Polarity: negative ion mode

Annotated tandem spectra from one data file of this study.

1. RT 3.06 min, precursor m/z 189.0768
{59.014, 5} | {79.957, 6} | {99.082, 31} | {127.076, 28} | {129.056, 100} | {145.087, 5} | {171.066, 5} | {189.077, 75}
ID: Composition C8H13O5-; not identified further.
Peak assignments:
  59.014 = C2H3O2- loss of C6H10O3
  99.082 = C6H11O- loss of C2H2O4
  127.076 = C7H11O2- loss of CH2O3
  129.056 = C6H9O3- loss of C2H4O2
  145.087 = C7H13O3- loss of CO2
  171.066 = C8H11O4- loss of H2O
  189.077 = precursor

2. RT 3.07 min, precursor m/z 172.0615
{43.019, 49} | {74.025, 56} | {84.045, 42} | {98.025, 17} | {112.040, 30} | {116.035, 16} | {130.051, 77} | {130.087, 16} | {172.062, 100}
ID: Composition C7H10NO4-; not identified further. Likely class: Carboxylic acids and derivatives.
Peak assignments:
  43.019 = C2H3O- loss of C5H7NO3
  74.025 = C2H4NO2- loss of C5H6O2
  84.045 = C4H6NO- loss of C3H4O3
  98.025 = C4H4NO2- loss of C3H6O2
  112.040 = C5H6NO2- loss of C2H4O2
  116.035 = C4H6NO3- loss of C3H4O
  130.051 = C5H8NO3- loss of C2H2O
  172.062 = precursor

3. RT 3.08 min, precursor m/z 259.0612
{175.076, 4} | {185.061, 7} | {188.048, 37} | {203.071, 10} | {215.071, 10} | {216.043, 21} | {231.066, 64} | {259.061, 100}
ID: C14H11O5-; most likely C14H12O5 as [M-H]-. No structure assigned.
Peak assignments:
  175.076 = C11H11O2- loss of C3O3
  185.061 = C12H9O2- loss of C2H2O3
  188.048 = C11H8O3-•
  203.071 = C12H11O3- loss of C2O2
  215.071 = C13H11O3- loss of CO2
  216.043 = C12H8O4-•
  231.066 = C13H11O4- loss of CO
  259.061 = precursor
Candidates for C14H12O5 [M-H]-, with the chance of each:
  7-acetyl-4-hydroxy-8-methoxy-6-methylnaphthalene-1,2-dione, COc1c(C(C)=O)c(C)cc2c1C(=O)C(=O)C=C2O, p=0.06
  2-Methoxystypandrone, COC1=CC(=O)c2c(cc(C)c(C(C)=O)c2O)C1=O, p=0.04
  COc1cc(O)c2c3c(c(C)cc2c1)C(=O)C(O)O3, p=0.03
  none of these, p=0.87

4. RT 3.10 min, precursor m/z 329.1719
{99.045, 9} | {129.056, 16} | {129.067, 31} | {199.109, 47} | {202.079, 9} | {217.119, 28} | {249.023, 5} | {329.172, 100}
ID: C15H25N2O6- fits the precursor and fragments; [M-H]- of C15H26N2O6. Structure not assigned.
Peak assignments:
  99.045 = C5H7O2-
  129.056 = C6H9O3-
  129.067 = C5H9N2O2-
  199.109 = C9H15N2O3- loss of C6H10O3
  217.119 = C9H17N2O4- loss of C6H8O2
  329.172 = precursor

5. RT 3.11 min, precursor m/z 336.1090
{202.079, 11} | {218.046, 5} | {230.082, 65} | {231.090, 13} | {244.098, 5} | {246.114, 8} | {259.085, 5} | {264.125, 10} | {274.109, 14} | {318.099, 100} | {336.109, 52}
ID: C16H18NO7-; most likely C16H19NO7 as [M-H]-. No structure assigned.
Peak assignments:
  218.046 = C11H8NO4- loss of C5H10O3
  230.082 = C13H12NO3- loss of C3H6O4
  231.090 = C13H13NO3-•
  244.098 = C14H14NO3- loss of C2H4O4
  246.114 = C14H16NO3- loss of C2H2O4
  264.125 = C14H18NO4- loss of C2O3
  274.109 = C15H16NO4- loss of CH2O3
  318.099 = C16H16NO6- loss of H2O
  336.109 = precursor

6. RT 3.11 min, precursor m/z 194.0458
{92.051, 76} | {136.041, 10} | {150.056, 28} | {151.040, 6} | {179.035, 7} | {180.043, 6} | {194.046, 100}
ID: Composition C9H8NO4-; not identified further.
Peak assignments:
  92.051 = C6H6N- loss of C3H2O4
  136.041 = C7H6NO2- loss of C2H2O2
  150.056 = C8H8NO2- loss of CO2
  151.040 = C8H7O3- loss of HNCO
  194.046 = precursor

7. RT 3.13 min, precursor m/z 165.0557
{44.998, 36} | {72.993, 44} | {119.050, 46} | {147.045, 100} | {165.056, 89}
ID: Composition C9H9O3-; not identified further.
Peak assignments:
  44.998 = CHO2- loss of C8H8O
  72.993 = C2HO3- loss of C7H8
  119.050 = C8H7O- loss of CH2O2
  147.045 = C9H7O2- loss of H2O
  165.056 = precursor

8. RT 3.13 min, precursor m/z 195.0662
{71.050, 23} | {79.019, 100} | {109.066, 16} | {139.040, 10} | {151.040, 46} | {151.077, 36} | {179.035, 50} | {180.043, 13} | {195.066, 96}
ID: Composition C10H11O4-; not identified further.
Peak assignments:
  71.050 = C4H7O- loss of C6H4O3
  79.019 = C5H3O- loss of C5H8O3
  109.066 = C7H9O- loss of C3H2O3
  139.040 = C7H7O3- loss of C3H4O
  151.040 = C8H7O3- loss of C2H4O
  151.077 = C9H11O2- loss of CO2
  179.035 = C9H7O4- loss of CH4
  180.043 = C9H8O4-•
  195.066 = precursor

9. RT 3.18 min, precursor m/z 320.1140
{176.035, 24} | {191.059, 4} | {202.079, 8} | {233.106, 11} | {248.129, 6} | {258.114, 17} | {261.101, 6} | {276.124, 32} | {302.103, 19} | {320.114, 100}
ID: C16H18NO6-; most likely C16H19NO6 as [M-H]-. No structure assigned.
Peak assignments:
  176.035 = C9H6NO3- loss of C7H12O3
  191.059 = C10H9NO3-•
  233.106 = C13H15NO3-•
  248.129 = C14H18NO3- loss of C2O3
  258.114 = C15H16NO3- loss of CH2O3
  261.101 = C14H15NO4-•
  276.124 = C15H18NO4- loss of CO2
  302.103 = C16H16NO5- loss of H2O
  320.114 = precursor

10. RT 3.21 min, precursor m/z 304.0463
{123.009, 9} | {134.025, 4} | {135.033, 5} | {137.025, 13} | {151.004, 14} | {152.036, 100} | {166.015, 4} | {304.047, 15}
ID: C14H10NO7-; most likely C14H11NO7 as [M-H]-. No structure assigned.
Peak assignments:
  137.025 = C7H5O3- loss of C7H5NO4
  152.036 = C7H6NO3- loss of C7H4O4
  166.015 = C7H4NO4- loss of C7H6O3
  304.047 = precursor
Candidates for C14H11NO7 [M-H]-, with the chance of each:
  5-hydroxy-2-[(3,4,5-trihydroxybenzoyl)amino]benzoic acid, O=C(Nc1ccc(O)cc1C(=O)O)c1cc(O)c(O)c(O)c1, p=0.04
  4-hydroxy-2-[(3,4,5-trihydroxybenzoyl)amino]benzoic acid, O=C(Nc1cc(O)ccc1C(=O)O)c1cc(O)c(O)c(O)c1, p=0.04
  4-hydroxy-3-[(3,4,5-trihydroxybenzoyl)amino]benzoic acid, O=C(O)c1ccc(O)c(NC(=O)c2cc(O)c(O)c(O)c2)c1, p=0.03
  3-hydroxy-4-[(3,4,5-trihydroxybenzoyl)amino]benzoic acid, O=C(O)c1ccc(NC(=O)c2cc(O)c(O)c(O)c2)c(O)c1, p=0.03
  none of these, p=0.86

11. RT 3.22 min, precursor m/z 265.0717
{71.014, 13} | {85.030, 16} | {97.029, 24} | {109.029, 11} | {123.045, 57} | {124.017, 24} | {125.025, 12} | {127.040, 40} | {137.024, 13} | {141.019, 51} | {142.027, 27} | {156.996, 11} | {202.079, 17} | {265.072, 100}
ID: C13H13O6-; most likely C13H14O6 as [M-H]-. No structure assigned.
Peak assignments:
  71.014 = C3H3O2- loss of C10H10O4
  85.030 = C4H5O2- loss of C9H8O4
  97.029 = C5H5O2- loss of C8H8O4
  109.029 = C6H5O2- loss of C7H8O4
  123.045 = C7H7O2- loss of C6H6O4
  124.017 = C6H4O3-•
  125.025 = C6H5O3- loss of C7H8O3
  127.040 = C6H7O3- loss of C7H6O3
  137.024 = C7H5O3- loss of C6H8O3
  141.019 = C6H5O4- loss of C7H8O2
  142.027 = C6H6O4-•
  265.072 = precursor

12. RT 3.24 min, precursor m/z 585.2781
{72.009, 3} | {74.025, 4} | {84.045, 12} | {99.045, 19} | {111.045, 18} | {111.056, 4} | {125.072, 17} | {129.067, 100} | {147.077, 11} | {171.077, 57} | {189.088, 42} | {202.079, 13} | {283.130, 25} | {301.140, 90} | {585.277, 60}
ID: Composition C26H41N4O11-; not identified further.
Peak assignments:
  74.025 = C2H4NO2-
  84.045 = C4H6NO-
  99.045 = C5H7O2-
  111.045 = C6H7O2-
  125.072 = C6H9N2O-
  129.067 = C5H9N2O2-
  147.077 = C5H11N2O3-
  171.077 = C7H11N2O3-
  189.088 = C7H13N2O4-
  283.130 = C13H19N2O5-
  301.140 = C13H21N2O6-
  585.277 = precursor

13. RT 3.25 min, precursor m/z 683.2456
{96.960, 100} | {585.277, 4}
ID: Unassigned.

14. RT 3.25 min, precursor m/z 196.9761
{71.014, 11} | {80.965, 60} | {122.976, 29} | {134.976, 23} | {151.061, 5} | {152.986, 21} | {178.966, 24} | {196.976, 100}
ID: Composition C4H5O7S-; not identified further.
Peak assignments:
  71.014 = C3H3O2- loss of CH2O5S
  80.965 = HO3S- loss of C4H4O4
  122.976 = C2H3O4S- loss of C2H2O3
  134.976 = C3H3O4S- loss of CH2O3
  152.986 = C3H5O5S- loss of CO2
  178.966 = C4H3O6S- loss of H2O
  196.976 = precursor

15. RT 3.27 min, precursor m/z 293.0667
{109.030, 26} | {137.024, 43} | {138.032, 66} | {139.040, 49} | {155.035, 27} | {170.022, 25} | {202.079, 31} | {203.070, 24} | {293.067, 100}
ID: C14H13O7-; most likely C14H14O7 as [M-H]-. No structure assigned.
Peak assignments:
  109.030 = C6H5O2- loss of C8H8O5
  137.024 = C7H5O3- loss of C7H8O4
  138.032 = C7H6O3-•
  139.040 = C7H7O3- loss of C7H6O4
  155.035 = C7H7O4- loss of C7H6O3
  170.022 = C7H6O5-•
  293.067 = precursor

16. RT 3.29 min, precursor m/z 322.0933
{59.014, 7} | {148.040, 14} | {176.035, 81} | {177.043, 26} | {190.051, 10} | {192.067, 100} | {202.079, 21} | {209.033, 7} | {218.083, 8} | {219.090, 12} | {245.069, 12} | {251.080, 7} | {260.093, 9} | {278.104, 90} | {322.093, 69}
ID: C15H16NO7-; most likely C15H17NO7 as [M-H]-. No structure assigned. Likely class: Carboxylic acids and derivatives.
Peak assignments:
  59.014 = C2H3O2-
  148.040 = C8H6NO2- loss of C7H10O5
  176.035 = C9H6NO3- loss of C6H10O4
  177.043 = C9H7NO3-•
  190.051 = C10H8NO3- loss of C5H8O4
  192.067 = C10H10NO3- loss of C5H6O4
  218.083 = C12H12NO3- loss of C3H4O4
  219.090 = C12H13NO3-•
  245.069 = C13H11NO4-•
  260.093 = C14H14NO4- loss of CH2O3
  278.104 = C14H16NO5- loss of CO2
  322.093 = precursor

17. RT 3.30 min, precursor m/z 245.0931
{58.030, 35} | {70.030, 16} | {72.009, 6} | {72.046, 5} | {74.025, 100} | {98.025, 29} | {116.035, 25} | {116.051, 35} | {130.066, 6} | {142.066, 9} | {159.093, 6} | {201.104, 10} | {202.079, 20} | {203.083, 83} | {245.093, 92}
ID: [M-H]-, C13H14N2O3, c1[nH]c2ccccc2c1CC(N=C(C)O)C(=O)O, N-Acetyltryptophan [level 2]. Class: Organic acids and derivatives / Carboxylic acids and derivatives.
Peak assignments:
  58.030 = C2H4NO- loss of C11H9NO2
  70.030 = C3H4NO- loss of C10H9NO2
  72.009 = C2H2NO2- loss of C11H11NO
  72.046 = C3H6NO- loss of C10H7NO2
  74.025 = C2H4NO2- glycinate
  98.025 = C4H4NO2- loss of C9H9NO
  116.035 = C4H6NO3- loss of C9H7N
  116.051 = C8H6N- loss of C5H7NO3
  130.066 = C9H8N- loss of C4H5NO3
  142.066 = C10H8N- loss of C3H5NO3
  159.093 = C10H11N2- loss of C3H2O3
  201.104 = C12H13N2O- loss of CO2
  203.083 = C11H11N2O2- loss of C2H2O
  245.093 = precursor

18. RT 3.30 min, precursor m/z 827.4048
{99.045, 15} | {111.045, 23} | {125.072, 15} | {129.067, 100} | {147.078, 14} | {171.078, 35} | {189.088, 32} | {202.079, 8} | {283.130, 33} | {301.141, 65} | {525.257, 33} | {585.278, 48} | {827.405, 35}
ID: Composition C37H59N6O15-; not identified further. Likely class: Carboxylic acids and derivatives.
Peak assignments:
  99.045 = C5H7O2-
  111.045 = C6H7O2-
  125.072 = C6H9N2O-
  129.067 = C5H9N2O2-
  147.078 = C5H11N2O3-
  171.078 = C7H11N2O3-
  189.088 = C7H13N2O4-
  283.130 = C13H19N2O5-
  301.141 = C13H21N2O6-
  827.405 = precursor

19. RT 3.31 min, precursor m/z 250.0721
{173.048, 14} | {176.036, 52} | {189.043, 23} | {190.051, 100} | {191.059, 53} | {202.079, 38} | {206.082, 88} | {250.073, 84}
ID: Composition C12H12NO5-; not identified further.
Peak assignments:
  173.048 = C10H7NO2-•
  176.036 = C9H6NO3- loss of C3H6O2
  189.043 = C10H7NO3-•
  190.051 = C10H8NO3- loss of C2H4O2
  191.059 = C10H9NO3-•
  206.082 = C11H12NO3- loss of CO2
  250.073 = precursor

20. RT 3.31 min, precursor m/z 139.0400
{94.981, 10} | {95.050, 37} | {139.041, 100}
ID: Composition C7H7O3-; not identified further. May be an in-source fragment.
Peak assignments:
  95.050 = C6H7O- loss of CO2
  139.041 = precursor
